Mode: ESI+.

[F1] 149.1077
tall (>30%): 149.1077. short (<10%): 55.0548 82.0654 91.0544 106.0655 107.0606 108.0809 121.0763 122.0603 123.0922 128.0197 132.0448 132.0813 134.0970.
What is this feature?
Composition C9H13N2+; not identified further. It comes off at 0.7 min.
Annotated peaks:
- 149.1077 C9H13N2+ precursor
- 132.0813 C9H10N+ (NH3 lost)
- 123.0922 C7H11N2+ (C2H2 lost)
- 121.0763 C7H9N2+ (C2H4 lost)
- 108.0809 C7H10N+ (C2H3N lost)
- 107.0606 C6H7N2+ (C3H6 lost)
- 106.0655 C7H8N+ (C2H5N lost)
- 91.0544 C7H7+ (C2H6N2 lost)
- 82.0654 C5H8N+ (C4H5N lost)
- 55.0548 C4H7+ (C5H6N2 lost)

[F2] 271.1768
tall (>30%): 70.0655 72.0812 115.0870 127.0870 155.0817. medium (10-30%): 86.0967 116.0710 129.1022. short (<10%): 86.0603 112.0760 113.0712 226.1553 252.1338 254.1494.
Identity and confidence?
Likely formula C12H22N4O3 ([M+H]+, ion C12H23N4O3+). It comes off at 0.7 min.
Annotated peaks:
- 226.1553 C11H20N3O2+ (CH3NO lost)
- 155.0817 C7H11N2O2+ (C5H12N2O lost)
- 129.1022 C6H13N2O+ (C6H10N2O2 lost)
- 127.0870 C6H11N2O+ (C6H12N2O2 lost)
- 116.0710 C5H10NO2+ (C7H13N3O lost)
- 115.0870 C5H11N2O+ (C7H12N2O2 lost)
- 113.0712 C5H9N2O+ (C7H14N2O2 lost)
- 112.0760 C6H10NO+ (C6H13N3O2 lost)
- 86.0967 C5H12N+ (C7H11N3O3 lost)
- 86.0603 C4H8NO+ (C8H15N3O2 lost)
- 72.0812 C4H10N+ (C8H13N3O3 lost)
- 70.0655 C4H8N+
Candidates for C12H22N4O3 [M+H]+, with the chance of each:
- CC(C)C(NC(=O)CN)C(=O)N1CCCC1C(N)=O (in silico), p=0.13
- CC(C)C(N)C(=O)NCC(=O)N1CCCC1C(N)=O (in silico), p=0.03
- other, p=0.84

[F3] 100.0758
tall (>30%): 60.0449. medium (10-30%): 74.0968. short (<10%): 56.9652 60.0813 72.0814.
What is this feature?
Composition C5H10NO+; not identified further. It comes off at 0.7 min.
Annotated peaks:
- 60.0449 C2H6NO+ (C3H4 lost)

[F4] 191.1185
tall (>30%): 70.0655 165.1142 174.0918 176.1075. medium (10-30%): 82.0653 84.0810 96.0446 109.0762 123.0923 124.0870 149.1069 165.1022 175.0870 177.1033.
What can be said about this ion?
Tentative composition C11H15N2O+. It comes off at 0.7 min.
Annotated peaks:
- 177.1033 C10H13N2O+ (CH2 lost)
- 175.0870 C10H11N2O+ (CH4 lost)
- 174.0918 C11H12NO+ (NH3 lost)
- 165.1142 C10H15NO+•
- 165.1022 C9H13N2O+ (C2H2 lost)
- 149.1069 C9H13N2+ (C2H2O lost)
- 123.0923 C7H11N2+ (C4H4O lost)
- 109.0762 C6H9N2+ (C5H6O lost)
- 96.0446 C5H6NO+ (C6H9N lost)
- 84.0810 C5H10N+ (C6H5NO lost)
- 82.0653 C5H8N+ (C6H7NO lost)
- 70.0655 C4H8N+ (C7H7NO lost)

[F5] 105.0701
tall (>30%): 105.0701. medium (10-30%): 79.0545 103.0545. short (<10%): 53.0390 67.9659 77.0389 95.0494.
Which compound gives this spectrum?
Composition C8H9+; not identified further. It comes off at 0.7 min.
Annotated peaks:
- 105.0701 C8H9+ precursor
- 79.0545 C6H7+ (C2H2 lost)
- 77.0389 C6H5+ (C2H4 lost)
- 53.0390 C4H5+ (C4H4 lost)

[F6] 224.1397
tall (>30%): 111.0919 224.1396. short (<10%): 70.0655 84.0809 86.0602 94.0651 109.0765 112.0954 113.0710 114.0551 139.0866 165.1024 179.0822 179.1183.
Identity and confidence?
Composition C11H18N3O2+; not identified further. It comes off at 0.7 min.
Annotated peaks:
- 224.1396 C11H18N3O2+ precursor
- 114.0551 C5H8NO2+ (C6H10N2 lost)
- 111.0919 C6H11N2+ (C5H7NO2 lost)
- 109.0765 C6H9N2+ (C5H9NO2 lost)
- 94.0651 C6H8N+ (C5H10N2O2 lost)
- 70.0655 C4H8N+ (C7H10N2O2 lost)

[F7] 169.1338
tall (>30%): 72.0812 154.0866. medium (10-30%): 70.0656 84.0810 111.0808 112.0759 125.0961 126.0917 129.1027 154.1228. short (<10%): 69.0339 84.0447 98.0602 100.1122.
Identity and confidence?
Composition C9H17N2O+; not identified further. Possibly formed in the source. It comes off at 0.7 min.
Annotated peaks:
- 129.1027 C6H13N2O+ (C3H4 lost)
- 126.0917 C7H12NO+ (C2H5N lost)
- 125.0961 C8H13O+ (CH4N2 lost)
- 112.0759 C6H10NO+ (C3H7N lost)
- 111.0808 C7H11O+ (C2H6N2 lost)
- 100.1122 C6H14N+ (C3H3NO lost)
- 98.0602 C5H8NO+ (C4H9N lost)
- 84.0810 C5H10N+ (C4H7NO lost)
- 84.0447 C4H6NO+ (C5H11N lost)
- 72.0812 C4H10N+ (C5H7NO lost)
- 70.0656 C4H8N+ (C5H9NO lost)
- 69.0339 C4H5O+ (C5H12N2 lost)

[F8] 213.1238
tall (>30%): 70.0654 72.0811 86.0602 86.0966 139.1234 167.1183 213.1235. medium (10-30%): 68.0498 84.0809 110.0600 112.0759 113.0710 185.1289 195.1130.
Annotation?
Likely formula C10H16N2O3 ([M+H]+, ion C10H17N2O3+). It comes off at 0.8 min.
Annotated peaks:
- 213.1235 C10H17N2O3+ precursor
- 195.1130 C10H15N2O2+ (H2O lost)
- 185.1289 C9H17N2O2+ (CO lost)
- 167.1183 C9H15N2O+ (CH2O2 lost)
- 139.1234 C8H15N2+ (C2H2O3 lost)
- 113.0710 C5H9N2O+ (C5H8O2 lost)
- 112.0759 C6H10NO+ (C4H7NO2 lost)
- 110.0600 C6H8NO+ (C4H9NO2 lost)
- 86.0966 C5H12N+ (C5H5NO3 lost)
- 86.0602 C4H8NO+ (C6H9NO2 lost)
- 84.0809 C5H10N+ (C5H7NO3 lost)
- 72.0811 C4H10N+ (C6H7NO3 lost)
- 70.0654 C4H8N+ (C6H9NO3 lost)
- 68.0498 C4H6N+ (C6H11NO3 lost)

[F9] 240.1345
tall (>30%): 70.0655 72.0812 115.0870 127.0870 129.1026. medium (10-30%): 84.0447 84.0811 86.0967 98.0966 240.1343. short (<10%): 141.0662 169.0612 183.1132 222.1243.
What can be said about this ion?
Likely formula C11H17N3O3 ([M+H]+, ion C11H18N3O3+). It comes off at 0.8 min.
Annotated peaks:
- 240.1343 C11H18N3O3+ precursor
- 222.1243 C11H16N3O2+ (H2O lost)
- 183.1132 C9H15N2O2+ (C2H3NO lost)
- 169.0612 C7H9N2O3+ (C4H9N lost)
- 141.0662 C6H9N2O2+ (C5H9NO lost)
- 129.1026 C6H13N2O+ (C5H5NO2 lost)
- 127.0870 C6H11N2O+ (C5H7NO2 lost)
- 115.0870 C5H11N2O+ (C6H7NO2 lost)
- 98.0966 C6H12N+ (C5H6N2O3 lost)
- 86.0967 C5H12N+ (C6H6N2O3 lost)
- 84.0811 C5H10N+ (C6H8N2O3 lost)
- 84.0447 C4H6NO+ (C7H12N2O2 lost)
- 72.0812 C4H10N+ (C7H8N2O3 lost)
- 70.0655 C4H8N+ (C7H10N2O3 lost)
Candidates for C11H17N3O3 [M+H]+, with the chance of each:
- O=C1CCC(C(=O)NCC(=O)N2CCCC2)N1, p=0.21
- other, p=0.79

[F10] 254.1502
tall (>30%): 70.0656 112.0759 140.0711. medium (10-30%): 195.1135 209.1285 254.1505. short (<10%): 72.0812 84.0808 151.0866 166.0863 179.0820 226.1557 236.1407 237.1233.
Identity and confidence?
Likely formula C12H19N3O3 ([M+H]+, ion C12H20N3O3+). It comes off at 0.8 min.
Annotated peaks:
- 254.1505 C12H20N3O3+ precursor
- 237.1233 C12H17N2O3+ (NH3 lost)
- 236.1407 C12H18N3O2+ (H2O lost)
- 226.1557 C11H20N3O2+ (CO lost)
- 209.1285 C11H17N2O2+ (CH3NO lost)
- 195.1135 C10H15N2O2+ (C2H5NO lost)
- 179.0820 C9H11N2O2+ (C3H9NO lost)
- 166.0863 C9H12NO2+ (C3H8N2O lost)
- 151.0866 C8H11N2O+ (C4H9NO2 lost)
- 140.0711 C7H10NO2+ (C5H10N2O lost)
- 112.0759 C6H10NO+ (C6H10N2O2 lost)
- 84.0808 C5H10N+ (C7H10N2O3 lost)
- 72.0812 C4H10N+ (C8H10N2O3 lost)
- 70.0656 C4H8N+ (C8H12N2O3 lost)
Candidates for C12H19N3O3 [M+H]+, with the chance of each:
- CC(=O)N1CCCC1C(=O)N1CCCC1C(N)=O, p=0.49
- CC=C(NC(=O)C1CCCN1C(C)=O)C(=O)NC, p=0.03
- other, p=0.48

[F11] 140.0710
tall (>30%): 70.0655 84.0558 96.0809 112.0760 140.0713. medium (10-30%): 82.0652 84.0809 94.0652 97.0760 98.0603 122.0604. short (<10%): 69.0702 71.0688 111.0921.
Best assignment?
Composition C7H10NO2+; not identified further. It comes off at 0.8 min.
Annotated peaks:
- 140.0713 C7H10NO2+ precursor
- 122.0604 C7H8NO+ (H2O lost)
- 112.0760 C6H10NO+ (CO lost)
- 98.0603 C5H8NO+ (C2H2O lost)
- 96.0809 C6H10N+ (CO2 lost)
- 94.0652 C6H8N+ (CH2O2 lost)
- 84.0809 C5H10N+ (C2O2 lost)
- 82.0652 C5H8N+ (C2H2O2 lost)
- 70.0655 C4H8N+ (C3H2O2 lost)
- 69.0702 C5H9+ (C2HNO2 lost)

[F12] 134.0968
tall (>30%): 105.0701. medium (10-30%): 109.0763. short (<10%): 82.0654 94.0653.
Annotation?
Composition C9H12N+; not identified further. Possibly formed in the source. It comes off at 0.8 min.
Annotated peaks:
- 105.0701 C8H9+ (CH3N lost)
- 94.0653 C6H8N+ (C3H4 lost)

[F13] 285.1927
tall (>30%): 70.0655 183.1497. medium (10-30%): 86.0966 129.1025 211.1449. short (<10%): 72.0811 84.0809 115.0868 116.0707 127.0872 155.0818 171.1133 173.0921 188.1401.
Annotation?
Formula C13H24N4O3, ion [M+H]+. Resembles Melanostatin (CC(C)CC(NC(=O)C1CCCN1)C(=O)NCC(N)=O) but not peak for peak; possibly an isomer. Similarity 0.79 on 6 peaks. It comes off at 0.9 min.
Annotated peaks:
- 211.1449 C11H19N2O2+ (C2H6N2O lost)
- 188.1401 C8H18N3O2+ (C5H7NO lost)
- 183.1497 C10H19N2O+ (C3H6N2O2 lost)
- 171.1133 C8H15N2O2+ (C5H10N2O lost)
- 86.0966 C5H12N+ (C8H13N3O3 lost)
- 70.0655 C4H8N+

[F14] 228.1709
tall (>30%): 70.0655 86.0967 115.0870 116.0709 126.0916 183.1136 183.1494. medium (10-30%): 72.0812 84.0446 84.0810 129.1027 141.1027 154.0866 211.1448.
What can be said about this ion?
Composition C11H22N3O2+; not identified further. It comes off at 0.9 min.
Annotated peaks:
- 211.1448 C11H19N2O2+ (NH3 lost)
- 183.1494 C10H19N2O+ (CH3NO lost)
- 183.1136 C9H15N2O2+ (C2H7N lost)
- 154.0866 C8H12NO2+ (C3H10N2 lost)
- 141.1027 C7H13N2O+ (C4H9NO lost)
- 129.1027 C6H13N2O+ (C5H9NO lost)
- 126.0916 C7H12NO+ (C4H10N2O lost)
- 116.0709 C5H10NO2+ (C6H12N2 lost)
- 115.0870 C5H11N2O+ (C6H11NO lost)
- 86.0967 C5H12N+ (C6H10N2O2 lost)
- 84.0810 C5H10N+ (C6H12N2O2 lost)
- 84.0446 C4H6NO+ (C7H16N2O lost)
- 72.0812 C4H10N+ (C7H12N2O2 lost)
- 70.0655 C4H8N+ (C7H14N2O2 lost)

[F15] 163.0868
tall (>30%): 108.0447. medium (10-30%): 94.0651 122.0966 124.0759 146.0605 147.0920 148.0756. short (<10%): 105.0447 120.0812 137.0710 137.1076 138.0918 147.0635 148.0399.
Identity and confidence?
Composition C9H11N2O+; not identified further. It comes off at 0.9 min.
Annotated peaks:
- 146.0605 C9H8NO+ (NH3 lost)
- 137.0710 C7H9N2O+ (C2H2 lost)
- 124.0759 C7H10NO+ (C2HN lost)
- 120.0812 C8H10N+ (HNCO lost)
- 108.0447 C6H6NO+ (C3H5N lost)
- 105.0447 C6H5N2+ (C3H6O lost)
- 94.0651 C6H8N+ (C3H3NO lost)

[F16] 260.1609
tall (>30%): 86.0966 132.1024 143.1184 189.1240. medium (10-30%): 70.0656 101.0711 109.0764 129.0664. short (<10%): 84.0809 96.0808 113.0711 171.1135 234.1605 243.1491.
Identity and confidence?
Likely formula C11H21N3O4 ([M+H]+, ion C11H22N3O4+). It comes off at 0.9 min.
Annotated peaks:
- 189.1240 C8H17N2O3+ (C3H5NO lost)
- 171.1135 C8H15N2O2+ (C3H7NO2 lost)
- 143.1184 C7H15N2O+ (C4H7NO3 lost)
- 132.1024 C6H14NO2+ (C5H8N2O2 lost)
- 129.0664 C5H9N2O2+ (C6H13NO2 lost)
- 113.0711 C5H9N2O+ (C6H13NO3 lost)
- 109.0764 C6H9N2+ (C5H13NO4 lost)
- 101.0711 C4H9N2O+ (C7H13NO3 lost)
- 96.0808 C6H10N+ (C5H12N2O4 lost)
- 86.0966 C5H12N+ (C6H10N2O4 lost)
- 84.0809 C5H10N+ (C6H12N2O4 lost)
- 70.0656 C4H8N+ (C7H14N2O4 lost)
Candidates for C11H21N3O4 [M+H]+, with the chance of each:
- Ala-Gly-Leu, CC(C)CC(NC(=O)CNC(=O)C(C)N)C(=O)O, p=0.45
- Ala-Gly-Ile, CCC(C)C(NC(=O)CNC(=O)C(C)N)C(=O)O, p=0.07
- other, p=0.48

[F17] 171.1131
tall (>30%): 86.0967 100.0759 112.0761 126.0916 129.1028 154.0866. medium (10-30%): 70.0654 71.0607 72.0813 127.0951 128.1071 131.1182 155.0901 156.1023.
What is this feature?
Composition C8H15N2O2+; not identified further. It comes off at 0.9 min.
Annotated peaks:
- 154.0866 C8H12NO2+ (NH3 lost)
- 129.1028 C6H13N2O+ (C2H2O lost)
- 128.1071 C7H14NO+ (HNCO lost)
- 126.0916 C7H12NO+ (CH3NO lost)
- 112.0761 C6H10NO+ (C2H5NO lost)
- 100.0759 C5H10NO+ (C3H5NO lost)
- 86.0967 C5H12N+ (C3H3NO2 lost)
- 72.0813 C4H10N+ (C4H5NO2 lost)
- 71.0607 C3H7N2+ (C5H8O2 lost)
- 70.0654 C4H8N+ (C4H7NO2 lost)

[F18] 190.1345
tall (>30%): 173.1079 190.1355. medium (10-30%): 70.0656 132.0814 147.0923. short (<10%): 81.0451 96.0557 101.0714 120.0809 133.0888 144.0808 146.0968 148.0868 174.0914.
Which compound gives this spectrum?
Composition C11H16N3+; not identified further. It comes off at 0.9 min.
Annotated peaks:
- 190.1355 C11H16N3+ precursor
- 173.1079 C11H13N2+ (NH3 lost)
- 148.0868 C8H10N3+ (C3H6 lost)
- 147.0923 C9H11N2+ (C2H5N lost)
- 146.0968 C10H12N+ (CH4N2 lost)
- 144.0808 C10H10N+ (CH6N2 lost)
- 132.0814 C9H10N+ (C2H6N2 lost)
- 120.0809 C8H10N+ (C3H6N2 lost)
- 96.0557 C4H6N3+ (C7H10 lost)
- 81.0451 C4H5N2+ (C7H11N lost)
- 70.0656 C4H8N+ (C7H8N2 lost)

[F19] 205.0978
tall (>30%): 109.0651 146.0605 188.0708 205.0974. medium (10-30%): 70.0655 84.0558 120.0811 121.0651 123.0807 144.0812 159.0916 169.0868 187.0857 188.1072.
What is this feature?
Likely formula C11H12N2O2 ([M+H]+, ion C11H13N2O2+). It comes off at 1.0 min.
Annotated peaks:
- 205.0974 C11H13N2O2+ precursor
- 188.0708 C11H10NO2+ (NH3 lost)
- 159.0916 C10H11N2+ (CH2O2 lost)
- 146.0605 C9H8NO+ (C2H5NO lost)
- 144.0812 C10H10N+ (CH3NO2 lost)
- 123.0807 C8H11O+ (C3H2N2O lost)
- 121.0651 C8H9O+ (C3H4N2O lost)
- 120.0811 C8H10N+ (C3H3NO2 lost)
- 109.0651 C7H9O+ (C4H4N2O lost)
- 70.0655 C4H8N+ (C7H5NO2 lost)
Candidates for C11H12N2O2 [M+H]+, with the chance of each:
- Tryptophan, NC(Cc1c[nH]c2ccccc12)C(=O)O, p=0.39
- other, p=0.61

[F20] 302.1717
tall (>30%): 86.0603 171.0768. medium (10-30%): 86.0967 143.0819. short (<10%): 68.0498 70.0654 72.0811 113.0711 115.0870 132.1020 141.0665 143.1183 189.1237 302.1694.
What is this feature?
Likely formula C13H23N3O5 ([M+H]+, ion C13H24N3O5+). Class: Carboxylic acids and derivatives. It comes off at 1.0 min.
Annotated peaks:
- 302.1694 C13H24N3O5+ precursor
- 189.1237 C8H17N2O3+ (C5H7NO2 lost)
- 171.0768 C7H11N2O3+ (C6H13NO2 lost)
- 143.1183 C7H15N2O+ (C6H9NO4 lost)
- 143.0819 C6H11N2O2+ (C7H13NO3 lost)
- 141.0665 C6H9N2O2+ (C7H15NO3 lost)
- 115.0870 C5H11N2O+ (C8H13NO4 lost)
- 113.0711 C5H9N2O+ (C8H15NO4 lost)
- 86.0967 C5H12N+
- 86.0603 C4H8NO+
- 70.0654 C4H8N+
Candidates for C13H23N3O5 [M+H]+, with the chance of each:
- CC(C)CC(NC(=O)CNC(=O)C1CC(O)CN1)C(=O)O (in silico), p=0.10
- CCC(C)C(NC(=O)CNC(=O)C1CC(O)CN1)C(=O)O (in silico), p=0.06
- other, p=0.84

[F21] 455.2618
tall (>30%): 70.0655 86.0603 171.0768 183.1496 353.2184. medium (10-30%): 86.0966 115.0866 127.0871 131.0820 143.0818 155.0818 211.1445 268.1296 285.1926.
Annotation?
Likely formula C20H34N6O6 ([M+H]+, ion C20H35N6O6+). Class: Polypeptides. It comes off at 1.0 min.
Annotated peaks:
- 353.2184 C17H29N4O4+ (C3H6N2O2 lost)
- 285.1926 C13H25N4O3+ (C7H10N2O3 lost)
- 268.1296 C12H18N3O4+ (C8H17N3O2 lost)
- 211.1445 C11H19N2O2+
- 183.1496 C10H19N2O+
- 171.0768 C7H11N2O3+
- 155.0818 C7H11N2O2+
- 143.0818 C6H11N2O2+
- 131.0820 C5H11N2O2+
- 127.0871 C6H11N2O+
- 115.0866 C5H11N2O+
- 86.0966 C5H12N+
- 86.0603 C4H8NO+
- 70.0655 C4H8N+

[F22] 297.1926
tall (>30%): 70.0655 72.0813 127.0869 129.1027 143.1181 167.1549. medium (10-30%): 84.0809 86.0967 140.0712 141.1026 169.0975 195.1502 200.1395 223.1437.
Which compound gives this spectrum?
Likely formula C14H24N4O3 ([M+H]+, ion C14H25N4O3+). It comes off at 1.0 min.
Annotated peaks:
- 223.1437 C12H19N2O2+ (C2H6N2O lost)
- 200.1395 C9H18N3O2+ (C5H7NO lost)
- 195.1502 C11H19N2O+ (C3H6N2O2 lost)
- 169.0975 C8H13N2O2+ (C6H12N2O lost)
- 167.1549 C10H19N2+ (C4H6N2O3 lost)
- 143.1181 C7H15N2O+ (C7H10N2O2 lost)
- 141.1026 C7H13N2O+ (C7H12N2O2 lost)
- 140.0712 C7H10NO2+ (C7H15N3O lost)
- 129.1027 C6H13N2O+ (C8H12N2O2 lost)
- 127.0869 C6H11N2O+ (C8H14N2O2 lost)
- 86.0967 C5H12N+
- 84.0809 C5H10N+
- 72.0813 C4H10N+
- 70.0655 C4H8N+

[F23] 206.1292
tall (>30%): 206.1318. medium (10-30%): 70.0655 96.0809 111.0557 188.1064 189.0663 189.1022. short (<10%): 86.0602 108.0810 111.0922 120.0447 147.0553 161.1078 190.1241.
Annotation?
No confident match or formula. It comes off at 1.0 min.

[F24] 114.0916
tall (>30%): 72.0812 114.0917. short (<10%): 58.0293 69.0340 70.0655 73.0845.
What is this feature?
Likely formula C6H11NO ([M+H]+, ion C6H12NO+). It comes off at 1.0 min.
Annotated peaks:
- 114.0917 C6H12NO+ precursor
- 72.0812 C4H10N+ (C2H2O lost)
- 70.0655 C4H8N+ (C2H4O lost)
- 69.0340 C4H5O+ (C2H7N lost)
Candidates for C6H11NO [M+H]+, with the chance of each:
- 1-(2,3-dimethylaziridin-1-yl)ethanone, CC(=O)N1C(C)C1C, p=0.22
- 1-(2,2-dimethylaziridin-1-yl)ethanone, CC(=O)N1CC1(C)C, p=0.12
- N-acetylpyrrolidine, CC(=O)N1CCCC1, p=0.08
- other, p=0.58

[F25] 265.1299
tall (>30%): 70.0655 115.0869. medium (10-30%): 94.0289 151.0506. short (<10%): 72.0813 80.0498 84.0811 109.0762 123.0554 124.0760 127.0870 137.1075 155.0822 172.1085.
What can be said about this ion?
Likely formula C12H16N4O3 ([M+H]+, ion C12H17N4O3+). It comes off at 1.0 min.
Annotated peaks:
- 172.1085 C7H14N3O2+ (C5H3NO lost)
- 155.0822 C7H11N2O2+ (C5H6N2O lost)
- 151.0506 C7H7N2O2+ (C5H10N2O lost)
- 127.0870 C6H11N2O+ (C6H6N2O2 lost)
- 123.0554 C6H7N2O+ (C6H10N2O2 lost)
- 115.0869 C5H11N2O+ (C7H6N2O2 lost)
- 94.0289 C5H4NO+ (C7H13N3O2 lost)
- 80.0498 C5H6N+ (C7H11N3O3 lost)
- 70.0655 C4H8N+ (C8H9N3O3 lost)

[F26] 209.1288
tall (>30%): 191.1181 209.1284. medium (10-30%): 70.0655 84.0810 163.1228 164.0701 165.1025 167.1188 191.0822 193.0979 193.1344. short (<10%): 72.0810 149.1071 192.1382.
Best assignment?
Composition C11H17N2O2+; not identified further. It comes off at 1.0 min.
Annotated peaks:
- 209.1284 C11H17N2O2+ precursor
- 193.0979 C10H13N2O2+ (CH4 lost)
- 191.1181 C11H15N2O+ (H2O lost)
- 167.1188 C9H15N2O+ (C2H2O lost)
- 165.1025 C9H13N2O+ (C2H4O lost)
- 164.0701 C9H10NO2+ (C2H7N lost)
- 163.1228 C10H15N2+ (CH2O2 lost)
- 149.1071 C9H13N2+ (C2H4O2 lost)
- 84.0810 C5H10N+ (C6H7NO2 lost)
- 72.0810 C4H10N+ (C7H7NO2 lost)
- 70.0655 C4H8N+ (C7H9NO2 lost)

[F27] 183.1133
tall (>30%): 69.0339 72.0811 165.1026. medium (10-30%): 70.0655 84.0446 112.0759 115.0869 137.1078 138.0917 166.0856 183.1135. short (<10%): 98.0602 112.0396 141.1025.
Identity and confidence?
Composition C9H15N2O2+; not identified further. It comes off at 1.0 min.
Annotated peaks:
- 183.1135 C9H15N2O2+ precursor
- 165.1026 C9H13N2O+ (H2O lost)
- 141.1025 C7H13N2O+ (C2H2O lost)
- 138.0917 C8H12NO+ (CH3NO lost)
- 137.1078 C8H13N2+ (CH2O2 lost)
- 115.0869 C5H11N2O+ (C4H4O lost)
- 112.0759 C6H10NO+ (C3H5NO lost)
- 112.0396 C5H6NO2+ (C4H9N lost)
- 98.0602 C5H8NO+ (C4H7NO lost)
- 84.0446 C4H6NO+ (C5H9NO lost)
- 72.0811 C4H10N+ (C5H5NO2 lost)
- 70.0655 C4H8N+ (C5H7NO2 lost)
- 69.0339 C4H5O+ (C5H10N2O lost)

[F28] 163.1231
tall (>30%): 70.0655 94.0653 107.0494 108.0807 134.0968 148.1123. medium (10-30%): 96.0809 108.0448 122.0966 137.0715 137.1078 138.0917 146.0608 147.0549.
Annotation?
Composition C10H15N2+; not identified further. It comes off at 1.0 min.
Annotated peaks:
- 137.1078 C8H13N2+ (C2H2 lost)
- 134.0968 C9H12N+ (CH3N lost)
- 122.0966 C8H12N+ (C2H3N lost)
- 108.0807 C7H10N+ (C3H5N lost)
- 96.0809 C6H10N+ (C4H5N lost)
- 94.0653 C6H8N+ (C4H7N lost)
- 70.0655 C4H8N+ (C6H7N lost)

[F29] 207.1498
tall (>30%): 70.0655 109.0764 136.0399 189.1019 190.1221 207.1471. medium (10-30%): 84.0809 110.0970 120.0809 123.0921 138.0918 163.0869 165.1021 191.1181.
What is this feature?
No annotation. It comes off at 1.1 min.

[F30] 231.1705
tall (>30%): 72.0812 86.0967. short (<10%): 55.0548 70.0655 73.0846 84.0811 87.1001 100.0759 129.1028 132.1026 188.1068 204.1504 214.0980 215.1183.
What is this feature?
Likely formula C11H22N2O3 ([M+H]+, ion C11H23N2O3+). Class: Carboxylic acids and derivatives. It comes off at 1.1 min.
Annotated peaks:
- 132.1026 C6H14NO2+ (C5H9NO lost)
- 86.0967 C5H12N+ (C6H11NO3 lost)
- 72.0812 C4H10N+ (C7H13NO3 lost)
- 70.0655 C4H8N+ (C7H15NO3 lost)
- 55.0548 C4H7+ (C7H16N2O3 lost)
Candidates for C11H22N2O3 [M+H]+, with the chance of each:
- Valylleucine, CC(C)CC(NC(=O)C(N)C(C)C)C(=O)O, p=0.08
- ValylIsoleucine, CCC(C)C(NC(=O)C(N)C(C)C)C(=O)O, p=0.05
- other, p=0.87

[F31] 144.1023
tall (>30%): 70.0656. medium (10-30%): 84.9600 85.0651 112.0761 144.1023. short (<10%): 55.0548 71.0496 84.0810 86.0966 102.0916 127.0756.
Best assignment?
Composition C7H14NO2+; not identified further. It comes off at 1.1 min.
Annotated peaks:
- 144.1023 C7H14NO2+ precursor
- 127.0756 C7H11O2+ (NH3 lost)
- 112.0761 C6H10NO+ (CH4O lost)
- 102.0916 C5H12NO+ (C2H2O lost)
- 85.0651 C5H9O+ (C2H5NO lost)
- 71.0496 C4H7O+ (C3H7NO lost)
- 70.0656 C4H8N+ (C3H6O2 lost)

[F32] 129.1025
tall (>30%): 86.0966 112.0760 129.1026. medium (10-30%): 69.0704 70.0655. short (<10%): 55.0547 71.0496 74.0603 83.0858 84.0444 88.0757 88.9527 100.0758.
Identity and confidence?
Composition C6H13N2O+; not identified further. It comes off at 1.2 min.
Annotated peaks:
- 129.1026 C6H13N2O+ precursor
- 112.0760 C6H10NO+ (NH3 lost)
- 100.0758 C5H10NO+ (CH3N lost)
- 88.0757 C4H10NO+ (C2H3N lost)
- 86.0966 C5H12N+ (HNCO lost)
- 84.0444 C4H6NO+ (C2H7N lost)
- 74.0603 C3H8NO+ (C3H5N lost)
- 71.0496 C4H7O+ (C2H6N2 lost)
- 70.0655 C4H8N+ (C2H5NO lost)
- 69.0704 C5H9+ (CH4N2O lost)
- 55.0547 C4H7+ (C2H6N2O lost)

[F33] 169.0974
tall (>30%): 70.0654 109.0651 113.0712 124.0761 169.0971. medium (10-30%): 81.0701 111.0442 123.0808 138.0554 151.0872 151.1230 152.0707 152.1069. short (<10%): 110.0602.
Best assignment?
Likely formula C8H12N2O2 ([M+H]+, ion C8H13N2O2+). It comes off at 1.2 min.
Annotated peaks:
- 169.0971 C8H13N2O2+ precursor
- 152.0707 C8H10NO2+ (NH3 lost)
- 151.0872 C8H11N2O+ (H2O lost)
- 138.0554 C7H8NO2+ (CH5N lost)
- 124.0761 C7H10NO+ (CH3NO lost)
- 113.0712 C5H9N2O+ (C3H4O lost)
- 111.0442 C6H7O2+ (C2H6N2 lost)
- 110.0602 C6H8NO+ (C2H5NO lost)
- 109.0651 C7H9O+ (CH4N2O lost)
- 81.0701 C6H9+ (C2H4N2O2 lost)
- 70.0654 C4H8N+ (C4H5NO2 lost)

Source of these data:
Sample origin: Homo sapiens
Mass spectrometer: Q Exactive
Treatment: hydrogen peroxide bleaching
Method: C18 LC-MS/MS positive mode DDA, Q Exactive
Material: tooth crown (enamel and dentin)
Study: phase 3 300 human teeth samples
Accession: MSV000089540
